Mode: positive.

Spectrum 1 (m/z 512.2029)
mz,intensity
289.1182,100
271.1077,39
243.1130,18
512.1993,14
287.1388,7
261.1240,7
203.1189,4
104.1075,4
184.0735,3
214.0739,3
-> No annotation. Eluted at 8.3 min.

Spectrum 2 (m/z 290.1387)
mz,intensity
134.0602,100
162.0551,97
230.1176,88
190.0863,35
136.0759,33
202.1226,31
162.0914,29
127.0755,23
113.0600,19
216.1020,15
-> Ion formula C16H20NO4+; adduct and structure open. Eluted at 8.4 min.
Fragment ions: 113.0600 = C6H9O2+ (loss of C10H11NO2); 127.0755 = C7H11O2+ (loss of C9H9NO2); 134.0602 = C8H8NO+ (loss of C8H12O3); 136.0759 = C8H10NO+ (loss of C8H10O3); 162.0551 = C9H8NO2+ (loss of C7H12O2); 162.0914 = C10H12NO+ (loss of C6H8O3); 190.0863 = C11H12NO2+ (loss of C5H8O2); 202.1226 = C13H16NO+ (loss of C3H4O3); 216.1020 = C13H14NO2+ (loss of C3H6O2); 230.1176 = C14H16NO2+ (loss of C2H4O2)

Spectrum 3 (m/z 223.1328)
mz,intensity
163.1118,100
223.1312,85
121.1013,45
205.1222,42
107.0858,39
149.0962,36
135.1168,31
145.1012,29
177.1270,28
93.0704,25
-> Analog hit: Eremofortin B | CC(C)=C1CC2(C)C(=CC1=O)C1OC1C(O)C2C | [M+H]+ | delta -26.0157 | -C2H2. So [M+H]+ of C13H18O3. Treat the relationship as a lead only. Eluted at 8.5 min.
Fragment ions: 93.0704 = C7H9+ (loss of C6H10O3); 107.0858 = C8H11+ (loss of C5H8O3); 121.1013 = C9H13+ (loss of C4H6O3); 135.1168 = C10H15+ (loss of C3H4O3); 149.0962 = C10H13O+ (loss of C3H6O2); 163.1118 = C11H15O+ (loss of C2H4O2); 177.1270 = C12H17O+ (loss of CH2O2); 205.1222 = C13H17O2+ (loss of H2O); 223.1312 = precursor

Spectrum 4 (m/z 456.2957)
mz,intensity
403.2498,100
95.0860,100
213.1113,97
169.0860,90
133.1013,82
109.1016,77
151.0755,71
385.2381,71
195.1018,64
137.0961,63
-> C24H42NO7+; most likely C24H38O7 as [M+NH4]+. No structure assigned. Eluted at 8.8 min.
Fragment ions: 95.0860 = C7H11+; 109.1016 = C8H13+; 137.0961 = C9H13O+; 151.0755 = C9H11O2+; 169.0860 = C9H13O3+; 195.1018 = C11H15O3+; 385.2381 = C24H33O4+ (loss of H9NO3); 403.2498 = C24H35O5+ (loss of 2 H2O + NH3)

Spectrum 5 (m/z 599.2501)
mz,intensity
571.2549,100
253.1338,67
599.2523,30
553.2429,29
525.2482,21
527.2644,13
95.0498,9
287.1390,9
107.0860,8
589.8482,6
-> Ion formula C33H35N4O7+; adduct and structure open. Likely class: Tetrapyrroles and derivatives. Eluted at 9.0 min.
Fragment ions: 95.0498 = C6H7O+; 107.0860 = C8H11+; 253.1338 = C16H17N2O+; 287.1390 = C16H19N2O3+; 571.2549 = C32H35N4O6+ (loss of CO); 599.2523 = precursor

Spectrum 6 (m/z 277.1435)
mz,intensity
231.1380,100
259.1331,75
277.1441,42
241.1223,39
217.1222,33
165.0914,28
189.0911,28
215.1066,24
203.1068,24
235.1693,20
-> Level 3: related to the [M+H]+ ion of Terrecyclic Acid, C=C1C(=O)CC2C3CCC(C(=O)O)C12CC3(C)C, with +CO (+27.9949 Da). That gives C16H20O4 ([M+H]+). The link is tentative. Eluted at 9.1 min.
Fragment ions: 165.0914 = C10H13O2+ (loss of C6H8O2); 189.0911 = C12H13O2+ (loss of C4H8O2); 203.1068 = C13H15O2+ (loss of C3H6O2); 217.1222 = C14H17O2+ (loss of C2H4O2); 231.1380 = C15H19O2+ (loss of CH2O2); 241.1223 = C16H17O2+ (loss of 2 H2O); 259.1331 = C16H19O3+ (loss of H2O); 277.1441 = precursor

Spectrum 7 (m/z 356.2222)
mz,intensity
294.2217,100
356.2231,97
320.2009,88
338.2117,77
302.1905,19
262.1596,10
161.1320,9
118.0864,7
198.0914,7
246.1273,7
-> Ion formula C22H30NO3+; adduct and structure open. Eluted at 9.1 min.
Fragment ions: 118.0864 = C5H12NO2+; 161.1320 = C12H17+ (loss of C10H13NO3); 198.0914 = C13H12NO+ (loss of C9H18O2); 262.1596 = C19H20N+ (loss of C3H10O3); 294.2217 = C21H28N+ (loss of CH2O3); 302.1905 = C22H24N+ (loss of 3 H2O); 320.2009 = C22H26NO+ (loss of 2 H2O); 338.2117 = C22H28NO2+ (loss of H2O); 356.2231 = precursor

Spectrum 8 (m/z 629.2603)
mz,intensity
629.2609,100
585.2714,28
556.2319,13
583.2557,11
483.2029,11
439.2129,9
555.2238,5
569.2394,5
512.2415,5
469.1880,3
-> C34H37N4O8+; most likely C34H36N4O8 as [M+H]+. No structure assigned. Eluted at 9.5 min.
Fragment ions: 555.2238 = C31H31N4O6+ (loss of C3H6O2); 556.2319 = C31H32N4O6+•; 569.2394 = C32H33N4O6+ (loss of C2H4O2); 583.2557 = C33H35N4O6+ (loss of CH2O2); 585.2714 = C33H37N4O6+ (loss of CO2); 629.2609 = precursor

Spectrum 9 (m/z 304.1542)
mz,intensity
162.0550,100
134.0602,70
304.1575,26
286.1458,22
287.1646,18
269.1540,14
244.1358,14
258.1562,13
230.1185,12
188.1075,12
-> C17H22NO4+; most likely C17H21NO4 as [M+H]+. No structure assigned. Eluted at 9.5 min.
Fragment ions: 134.0602 = C8H8NO+ (loss of C9H14O3); 162.0550 = C9H8NO2+ (loss of C8H14O2); 188.1075 = C12H14NO+ (loss of C5H8O3); 230.1185 = C14H16NO2+ (loss of C3H6O2); 304.1575 = precursor

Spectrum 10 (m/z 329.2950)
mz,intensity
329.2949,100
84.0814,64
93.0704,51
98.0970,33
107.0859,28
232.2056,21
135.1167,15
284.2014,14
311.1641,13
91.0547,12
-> Ion formula C22H37N2+; adduct and structure open. Eluted at 9.5 min.
Fragment ions: 84.0814 = C5H10N+; 91.0547 = C7H7+; 93.0704 = C7H9+; 98.0970 = C6H12N+; 107.0859 = C8H11+; 135.1167 = C10H15+ (loss of C12H22N2); 329.2949 = precursor

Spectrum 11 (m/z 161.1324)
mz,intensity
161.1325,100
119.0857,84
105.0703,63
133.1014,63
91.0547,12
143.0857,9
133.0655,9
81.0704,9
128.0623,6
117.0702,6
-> Ion formula C12H17+; adduct and structure open. Eluted at 9.8 min.
Fragment ions: 81.0704 = C6H9+ (loss of C6H8); 91.0547 = C7H7+ (loss of C5H10); 105.0703 = C8H9+ (loss of C4H8); 117.0702 = C9H9+ (loss of C3H8); 119.0857 = C9H11+ (loss of C3H6); 161.1325 = precursor

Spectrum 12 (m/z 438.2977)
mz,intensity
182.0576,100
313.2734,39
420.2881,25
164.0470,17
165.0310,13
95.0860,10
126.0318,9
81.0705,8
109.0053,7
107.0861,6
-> C21H45NO6P+; most likely C21H44NO6P as [M+H]+. No structure assigned. Eluted at 10.2 min.
Fragment ions: 81.0705 = C6H9+; 95.0860 = C7H11+; 107.0861 = C8H11+; 109.0053 = C2H6O3P+; 126.0318 = C2H9NO3P+; 164.0470 = C5H11NO3P+; 165.0310 = C5H10O4P+; 182.0576 = C5H13NO4P+; 420.2881 = C21H43NO5P+ (loss of H2O)

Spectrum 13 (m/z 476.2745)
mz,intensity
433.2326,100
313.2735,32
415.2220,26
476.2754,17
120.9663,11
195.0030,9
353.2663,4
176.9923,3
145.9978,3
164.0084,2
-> LPE 16:0, C21H44NO7P, [M+Na]+ (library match). Branching and the place of the chain on the backbone are not determined. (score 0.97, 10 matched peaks). Eluted at 10.2 min.
Fragment ions: 145.9978 = C2H6NNaO3P+; 164.0084 = C2H8NNaO4P+; 176.9923 = C3H7NaO5P+; 195.0030 = C3H9NaO6P+; 353.2663 = C19H38NaO4+ (loss of C2H6NO3P); 415.2220 = C19H37NaO6P+ (loss of C2H7NO); 433.2326 = C19H39NaO7P+ (loss of C2H5N); 476.2754 = precursor

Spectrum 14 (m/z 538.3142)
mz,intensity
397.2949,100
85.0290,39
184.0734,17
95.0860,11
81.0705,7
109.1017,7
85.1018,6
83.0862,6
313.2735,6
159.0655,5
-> Ion formula C25H49NO9P+; adduct and structure open. Eluted at 10.4 min.
Fragment ions: 81.0705 = C6H9+; 83.0862 = C6H11+; 85.0290 = C4H5O2+; 85.1018 = C6H13+; 95.0860 = C7H11+; 109.1017 = C8H13+; 159.0655 = C7H11O4+; 184.0734 = C5H15NO4P+; 397.2949 = C23H41O5+ (loss of C2H8NO4P)

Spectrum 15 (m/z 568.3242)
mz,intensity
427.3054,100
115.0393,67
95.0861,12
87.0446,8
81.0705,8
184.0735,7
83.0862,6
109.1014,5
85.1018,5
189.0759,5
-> Ion formula C26H51NO10P+; adduct and structure open. Likely class: Glycerophospholipids. Eluted at 10.5 min.
Fragment ions: 81.0705 = C6H9+; 83.0862 = C6H11+; 85.1018 = C6H13+; 87.0446 = C4H7O2+; 95.0861 = C7H11+; 109.1014 = C8H13+; 115.0393 = C5H7O3+; 184.0735 = C5H15NO4P+; 189.0759 = C8H13O5+; 427.3054 = C24H43O6+ (loss of C2H8NO4P)

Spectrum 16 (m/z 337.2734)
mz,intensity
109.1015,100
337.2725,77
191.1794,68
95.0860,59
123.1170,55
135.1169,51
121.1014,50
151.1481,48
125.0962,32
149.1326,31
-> No annotation. Eluted at 10.6 min.

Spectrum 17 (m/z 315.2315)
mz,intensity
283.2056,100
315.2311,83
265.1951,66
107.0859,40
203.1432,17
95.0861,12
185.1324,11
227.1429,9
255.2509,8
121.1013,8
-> Ion formula C21H31O2+; adduct and structure open. Eluted at 10.8 min.
Fragment ions: 95.0861 = C7H11+; 107.0859 = C8H11+; 121.1013 = C9H13+ (loss of C12H18O2); 185.1324 = C14H17+ (loss of C7H14O2); 203.1432 = C14H19O+ (loss of C7H12O); 227.1429 = C16H19O+ (loss of C5H12O); 265.1951 = C20H25+ (loss of CH6O2); 283.2056 = C20H27O+ (loss of CH4O); 315.2311 = precursor

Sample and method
Source given for the study: environmental samples
MS platform: Q Exactive
Preparation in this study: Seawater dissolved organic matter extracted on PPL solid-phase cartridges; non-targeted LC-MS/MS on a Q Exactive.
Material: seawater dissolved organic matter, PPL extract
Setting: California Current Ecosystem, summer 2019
Extract: PPL solid-phase extraction
Study: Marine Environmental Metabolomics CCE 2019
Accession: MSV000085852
